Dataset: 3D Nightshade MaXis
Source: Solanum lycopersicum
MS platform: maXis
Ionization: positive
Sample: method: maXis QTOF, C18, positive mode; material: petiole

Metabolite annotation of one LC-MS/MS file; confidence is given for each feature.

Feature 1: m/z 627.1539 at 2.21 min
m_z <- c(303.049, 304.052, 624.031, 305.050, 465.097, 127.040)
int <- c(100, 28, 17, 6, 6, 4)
annotation <- c("C15H11O7+", NA, NA, "C11H13O10+", NA, "C6H7O3+")
ID: The ion is C27H31O17+. Confidence 0.99.
Ranked candidates: Delphinidin 3,5-diglucoside, OCC1OC(Oc2cc3c(OC4OC(CO)C(O)C(O)C4O)cc(O)cc3[o+]c2-c2cc(O)c(O)c(O)c2)C(O)C(O)C1O as [M]+: 0.18; q-Gal-glu, O=c1c(OC2OC(CO)C(O)C(O)C2O)c(-c2ccc(O)c(O)c2)oc2cc(OC3OC(CO)C(O)C(O)C3O)cc(O)c12 as [M+H]+: 0.08; other: 0.74

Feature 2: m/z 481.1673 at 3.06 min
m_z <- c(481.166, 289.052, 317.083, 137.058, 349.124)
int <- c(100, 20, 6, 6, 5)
annotation <- c("C21H30NaO11+ (precursor)", "C9H14NaO9+ loss of C12H16O2", "C11H18NaO9+ loss of C10H12O2", "C6H10NaO2+", "C16H22NaO7+ loss of C5H8O4")
ID: Likely formula C21H30O11 ([M+Na]+, ion C21H30NaO11+). Confidence 0.98.
Ranked candidates for C21H30O11 [M+Na]+: 2-Methoxy-4-allylphenyl 6-O-apio-furanosyl-glucopyranoside, C=CCc1ccc(OC2OC(COC3OCC(O)(CO)C3O)C(O)C(O)C2O)c(OC)c1: 0.06; Gein, C=CCc1ccc(OC2OC(COC3OCC(O)C(O)C3O)C(O)C(O)C2O)c(OC)c1: 0.06; Eugenol O-[a-Arabinofuranosyl-(1->6)-b-glucopyranoside], C=CCc1ccc(OC2OC(COC3OC(CO)C(O)C3O)C(O)C(O)C2O)c(OC)c1: 0.04; other: 0.84

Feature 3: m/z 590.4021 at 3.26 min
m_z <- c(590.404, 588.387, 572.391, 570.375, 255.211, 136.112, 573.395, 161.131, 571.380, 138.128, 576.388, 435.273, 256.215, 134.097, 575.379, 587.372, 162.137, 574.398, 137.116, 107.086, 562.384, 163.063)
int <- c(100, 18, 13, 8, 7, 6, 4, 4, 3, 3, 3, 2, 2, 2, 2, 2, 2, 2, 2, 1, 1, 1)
annotation <- c("C34H49FN7O+ (precursor)", NA, "C34H47FN7+ loss of H2O", NA, NA, NA, NA, NA, NA, "C9H16N+", "C33H47FN7O+ loss of CH2", NA, NA, NA, NA, NA, NA, NA, NA, NA, NA, "C7H7N4O+")
ID: C34H49FN7O+ fits the precursor and fragments; [M+H]+ of C34H48FN7O. Structure not assigned.

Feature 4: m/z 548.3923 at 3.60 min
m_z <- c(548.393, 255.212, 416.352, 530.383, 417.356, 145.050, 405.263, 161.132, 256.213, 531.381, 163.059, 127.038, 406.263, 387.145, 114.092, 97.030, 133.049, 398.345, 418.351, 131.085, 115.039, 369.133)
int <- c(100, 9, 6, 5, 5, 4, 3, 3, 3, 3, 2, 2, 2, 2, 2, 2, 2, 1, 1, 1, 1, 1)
annotation <- c("C32H54NO6+ (precursor)", "C19H27+", "C27H46NO2+ loss of C5H8O4", "C32H52NO5+ loss of H2O", NA, "C6H9O4+", "C24H37O5+ loss of C8H17NO", "C12H17+", NA, NA, "C6H11O5+", "C6H7O3+", "C23H36NO5+ loss of C9H18O", NA, "C6H12NO+", NA, "C5H9O4+", "C27H44NO+ loss of C5H10O5", NA, "C10H11+", "C5H7O3+", NA)
ID: Best ion formula, uncertain: C32H54NO6+. Confidence 0.87.

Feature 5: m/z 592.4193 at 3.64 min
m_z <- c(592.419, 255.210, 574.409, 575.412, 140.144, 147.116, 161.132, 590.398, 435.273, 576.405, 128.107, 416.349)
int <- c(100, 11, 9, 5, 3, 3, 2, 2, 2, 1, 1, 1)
annotation <- c("C34H58NO7+ (precursor)", "C19H27+", "C34H56NO6+ loss of H2O", NA, "C9H18N+", "C11H15+", "C12H17+", NA, "C25H39O6+ loss of C9H19NO", NA, "C7H14NO+", NA)
ID: Likely formula C34H57NO7 ([M+H]+, ion C34H58NO7+). Confidence 0.91.
Ranked candidates for C34H57NO7 [M+H]+: CC1CCC2(OC3CC4C5CCC6CC(OC7OC(CO)C(O)C(O)C7O)CCC6(C)C5CCC4(C)C3C2C)N(C)C1 (in silico): 0.18; other: 0.82
